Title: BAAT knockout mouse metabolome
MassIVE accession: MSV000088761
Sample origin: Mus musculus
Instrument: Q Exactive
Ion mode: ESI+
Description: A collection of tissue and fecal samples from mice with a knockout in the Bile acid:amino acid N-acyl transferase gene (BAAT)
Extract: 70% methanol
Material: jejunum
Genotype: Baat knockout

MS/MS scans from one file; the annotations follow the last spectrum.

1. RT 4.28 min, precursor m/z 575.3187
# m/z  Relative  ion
70.0651  100  C4H8N+
83.0603  13  C4H7N2+
84.0443  14  C4H6NO+
86.0963  27  C5H12N+
120.0807  33  C8H10N+
186.0913  14  C12H12NO+
229.1544  40  C11H21N2O3+
230.1286  16  C13H16N3O+
276.1344  12  C14H18N3O3+
347.1706  22  C17H23N4O4+
2. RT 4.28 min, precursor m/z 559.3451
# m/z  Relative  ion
69.0699  8  C5H9+
86.0963  100  C5H12N+
171.1126  9  C8H15N2O2+
173.1283  6  C8H17N2O2+
297.1552  9
315.1656  12  C13H23N4O5+
400.2545  7  C18H34N5O5+
410.2392  8  C19H32N5O5+
428.2495  8  C19H34N5O6+
559.3445  11  C25H47N6O8+ precursor
3. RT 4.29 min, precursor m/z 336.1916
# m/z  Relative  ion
86.0963  100  C5H12N+
120.0807  54  C8H10N+
143.1178  77  C7H15N2O+
166.0861  34  C9H12NO2+
171.1126  24  C8H15N2O2+
254.0953  3
4. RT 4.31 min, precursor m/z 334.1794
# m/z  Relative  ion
56.0497  50  C3H6N+
61.0107  34  C2H5S+
69.0699  8  C5H9+
86.0964  100  C5H12N+
87.0550  8  C3H7N2O+
104.0528  69  C4H10NS+
143.1178  42  C7H15N2O+
146.1176  60  C7H16NO2+
189.0684  18  C7H13N2O2S+
203.1387  54  C9H19N2O3+
5. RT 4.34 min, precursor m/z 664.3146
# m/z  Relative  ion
70.0651  15  C4H8N+
72.0807  24  C4H10N+
86.0963  100  C5H12N+
87.0552  12  C3H7N2O+
104.0527  21  C4H10NS+
143.1177  15  C7H15N2O+
186.1236  17  C8H16N3O2+
189.0691  12
214.1179  14  C9H16N3O3+
515.2640  17  C22H39N6O6S+
6. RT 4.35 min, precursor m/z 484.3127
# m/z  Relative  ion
55.0545  5  C4H7+
70.0651  100  C4H8N+
72.0807  46  C4H10N+
86.0962  8  C5H12N+
129.1022  13  C6H13N2O+
157.0967  6  C7H13N2O2+
215.1385  13  C10H19N2O3+
229.1544  82  C11H21N2O3+
256.1653  4  C12H22N3O3+
328.2234  4
7. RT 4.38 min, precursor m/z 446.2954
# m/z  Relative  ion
59.0493  100  C3H7O+
72.0806  10
86.0963  20
89.0596  70  C4H9O2+
103.0752  84  C5H11O2+
133.0859  41  C6H13O3+
147.1013  33  C7H15O3+
177.1118  17  C8H17O4+
429.2685  27  C19H41O10+
446.2950  4  C19H44NO10+ precursor
8. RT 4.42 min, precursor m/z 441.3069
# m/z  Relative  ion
70.0651  100  C4H8N+
72.0807  45  C4H10N+
86.0963  83  C5H12N+
116.0706  26  C5H10NO2+
120.0809  8  C8H10N+
169.1331  6  C9H17N2O+
185.1648  25  C10H21N2O+
213.1596  43  C11H21N2O2+
229.1543  72  C11H21N2O3+
326.2440  13  C17H32N3O3+
9. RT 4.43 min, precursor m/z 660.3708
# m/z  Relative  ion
70.0651  97  C4H8N+
72.0807  18  C4H10N+
86.0963  100  C5H12N+
120.0807  18  C8H10N+
131.1177  20  C6H15N2O+
169.1333  31  C9H17N2O+
197.1283  17  C10H17N2O2+
242.1492  26  C11H20N3O3+
272.1600  58  C12H22N3O4+
419.2280  29  C21H31N4O5+
10. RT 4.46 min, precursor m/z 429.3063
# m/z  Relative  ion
69.0699  4  C5H9+
70.0651  8  C4H8N+
86.0963  100  C5H12N+
132.1020  4  C6H14NO2+
157.1332  3
199.1802  31  C11H23N2O+
203.1387  12  C9H19N2O3+
227.1749  22  C12H23N2O2+
271.0593  12
298.2122  6  C15H28N3O3+
11. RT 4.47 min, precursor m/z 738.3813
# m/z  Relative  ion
70.0651  96  C4H8N+
84.0443  34  C4H6NO+
84.0808  18  C5H10N+
86.0963  77  C5H12N+
101.0709  15  C4H9N2O+
110.0710  14  C5H8N3+
120.0807  100  C8H10N+
233.1646  20  C14H21N2O+
261.1598  22  C15H21N2O2+
263.1388  29  C14H19N2O3+
12. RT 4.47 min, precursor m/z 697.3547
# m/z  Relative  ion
70.0651  100  C4H8N+
86.0963  23  C5H12N+
120.0807  21  C8H10N+
171.1126  11  C8H15N2O2+
177.1018  6  C10H13N2O+
181.0970  19  C9H13N2O2+
187.1440  6  C9H19N2O2+
199.1075  11  C9H15N2O3+
493.2653  17  C24H37N4O7+
498.2703  9
13. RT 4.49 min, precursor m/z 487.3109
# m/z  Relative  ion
84.0442  9  C4H6NO+
86.0963  100  C5H12N+
102.0549  5  C4H8NO2+
132.1018  8  C6H14NO2+
197.1282  8  C10H17N2O2+
199.1804  16  C11H23N2O+
227.1752  14  C12H23N2O2+
243.1335  30  C11H19N2O4+
261.1441  8  C11H21N2O5+
356.2175  6  C17H30N3O5+
14. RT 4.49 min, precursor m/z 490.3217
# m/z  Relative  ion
59.0493  100  C3H7O+
86.0963  23
87.0440  6  C4H7O2+
89.0596  76  C4H9O2+
103.0753  84  C5H11O2+
133.0858  48  C6H13O3+
147.1014  36  C7H15O3+
177.1120  21  C8H17O4+
473.2953  23  C21H45O11+
490.3209  7  C21H48NO11+ precursor
15. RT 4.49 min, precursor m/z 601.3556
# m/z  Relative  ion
70.0651  12  C4H8N+
72.0807  16  C4H10N+
84.0443  19  C4H6NO+
86.0963  100  C5H12N+
88.0392  16  C3H6NO2+
159.0914  14  C10H11N2+
201.1232  66  C9H17N2O3+
229.1180  31  C10H17N2O4+
300.1548  19  C13H22N3O5+
371.1918  31  C16H27N4O6+
16. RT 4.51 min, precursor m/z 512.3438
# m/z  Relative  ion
70.0651  19  C4H8N+
72.0807  44  C4H10N+
86.0963  100  C5H12N+
116.0705  26  C5H10NO2+
143.1178  47  C7H15N2O+
171.1126  48  C8H15N2O2+
229.1544  15  C11H21N2O3+
284.1964  71  C14H26N3O3+
369.2850  12  C19H37N4O3+
397.2803  19  C20H37N4O4+
17. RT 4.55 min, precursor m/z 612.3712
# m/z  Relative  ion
70.0651  100  C4H8N+
72.0807  12  C4H10N+
86.0963  75  C5H12N+
127.0502  15  C5H7N2O2+
144.0767  18  C5H10N3O2+
172.0715  29  C6H10N3O3+
180.1130  11  C9H14N3O+
229.1544  65  C11H21N2O3+
285.1553  62  C12H21N4O4+
384.2234  28  C17H30N5O5+
18. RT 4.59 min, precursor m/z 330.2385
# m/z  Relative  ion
69.0699  3
86.0963  100  C5H12N+
146.1175  34  C7H16NO2+
157.1335  47  C8H17N2O+
185.1283  20  C9H17N2O2+
19. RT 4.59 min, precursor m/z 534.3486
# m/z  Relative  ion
59.0493  100  C3H7O+
70.0651  21
72.0807  11
86.0964  26
89.0596  73  C4H9O2+
103.0753  68  C5H11O2+
133.0858  40  C6H13O3+
147.1014  32  C7H15O3+
177.1119  16  C8H17O4+
517.3214  11  C23H49O12+
20. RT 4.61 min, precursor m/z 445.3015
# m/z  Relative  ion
60.0445  6  C2H6NO+
72.0806  3
86.0963  100  C5H12N+
87.0552  6  C3H7N2O+
128.1069  3
173.1283  38  C8H17N2O2+
201.1233  26  C9H17N2O3+
245.1855  21  C12H25N2O3+
269.1859  2
314.2067  9  C15H28N3O4+

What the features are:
1 (575.3187): Likely formula C28H42N6O7 ([M+H]+, ion C28H43N6O7+). Likely class: Polypeptides.
2 (559.3451): Likely formula C25H46N6O8 ([M+H]+, ion C25H47N6O8+). Likely class: Carboxylic acids and derivatives.
3 (336.1916): Likely formula C17H25N3O4 ([M+H]+, ion C17H26N3O4+).
Chance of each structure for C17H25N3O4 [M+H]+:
Gly-Leu-Phe, CC(C)CC(NC(=O)CN)C(=O)NC(Cc1ccccc1)C(=O)O 0.20
Leu-Gly-Phe, CC(C)CC(N)C(=O)NCC(=O)NC(Cc1ccccc1)C(=O)O 0.05
Val-Ala-Phe, CC(NC(=O)C(N)C(C)C)C(=O)NC(Cc1ccccc1)C(=O)O 0.04
other 0.71
4 (334.1794): Likely formula C14H27N3O4S ([M+H]+, ion C14H28N3O4S+). Likely class: Carboxylic acids and derivatives.
Chance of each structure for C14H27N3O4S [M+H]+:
COC(=O)C(CC(C)C)NC(=O)CNC(=O)C(N)CCSC (in silico) 0.12
CCC(C)C(NC(=O)CNC(=O)C(N)CCSC)C(=O)OC (in silico) 0.06
other 0.82
5 (664.3146): Likely formula C27H49N7O8S2 ([M+H]+, ion C27H50N7O8S2+). Likely class: Carboxylic acids and derivatives.
Chance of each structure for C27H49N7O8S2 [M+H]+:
CCC(C)C(NC(=O)CNC(=O)C(N)CCSC)C(=O)NC(CC(N)=O)C(=O)NC(C(=O)NC(CCSC)C(=O)O)C(C)C (in silico) 0.12
other 0.88
6 (484.3127): Likely formula C23H41N5O6 ([M+H]+, ion C23H42N5O6+). Likely class: Polypeptides.
7 (446.2954): Composition C19H44NO10+; not identified further. Likely class: Organooxygen compounds.
8 (441.3069): Likely formula C22H40N4O5 ([M+H]+, ion C22H41N4O5+). Likely class: Polypeptides.
9 (660.3708): Likely formula C32H49N7O8 ([M+H]+, ion C32H50N7O8+). Likely class: Polypeptides.
Chance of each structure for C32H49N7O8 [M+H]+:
CC(C)CC(N)C(=O)NC(CCC(N)=O)C(=O)NC(Cc1ccccc1)C(=O)N1CCCC1C(=O)NC(C(=O)NCC(=O)O)C(C)C (in silico) 0.15
other 0.85
10 (429.3063): Likely formula C21H40N4O5 ([M+H]+, ion C21H41N4O5+). Likely class: Polypeptides.
11 (738.3813): Likely formula C37H51N7O9 ([M+H]+, ion C37H52N7O9+). Likely class: Carboxylic acids and derivatives.
Chance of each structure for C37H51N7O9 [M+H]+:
CC(C)CC(NC(=O)C(N)Cc1ccccc1)C(=O)NC(CO)C(=O)NC(CCC(N)=O)C(=O)N1CCCC1C(=O)NC(Cc1ccccc1)C(=O)O (in silico) 0.11
other 0.89
12 (697.3547): Likely formula C35H48N6O9 ([M+H]+, ion C35H49N6O9+). Likely class: Carboxylic acids and derivatives.
Chance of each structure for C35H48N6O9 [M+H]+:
CCC(C)C(NC(=O)C(NC(=O)C1CCCN1C(=O)C(Cc1ccccc1)NC(=O)CN)C(C)O)C(=O)NC(Cc1ccc(O)cc1)C(=O)O (in silico) 0.19
other 0.81
13 (487.3109): Likely formula C23H42N4O7 ([M+H]+, ion C23H43N4O7+).
14 (490.3217): Composition C21H48NO11+; not identified further. Likely class: Organooxygen compounds.
15 (601.3556): Likely formula C27H48N6O9 ([M+H]+, ion C27H49N6O9+). Likely class: Carboxylic acids and derivatives.
16 (512.3438): Likely formula C25H45N5O6 ([M+H]+, ion C25H46N5O6+).
17 (612.3712): Likely formula C28H49N7O8 ([M+H]+, ion C28H50N7O8+).
18 (330.2385): Likely formula C16H31N3O4 ([M+H]+, ion C16H32N3O4+). Likely class: Polypeptides.
19 (534.3486): Composition C23H52NO12+; not identified further. Likely class: Organooxygen compounds.
20 (445.3015): Likely formula C21H40N4O6 ([M+H]+, ion C21H41N4O6+).
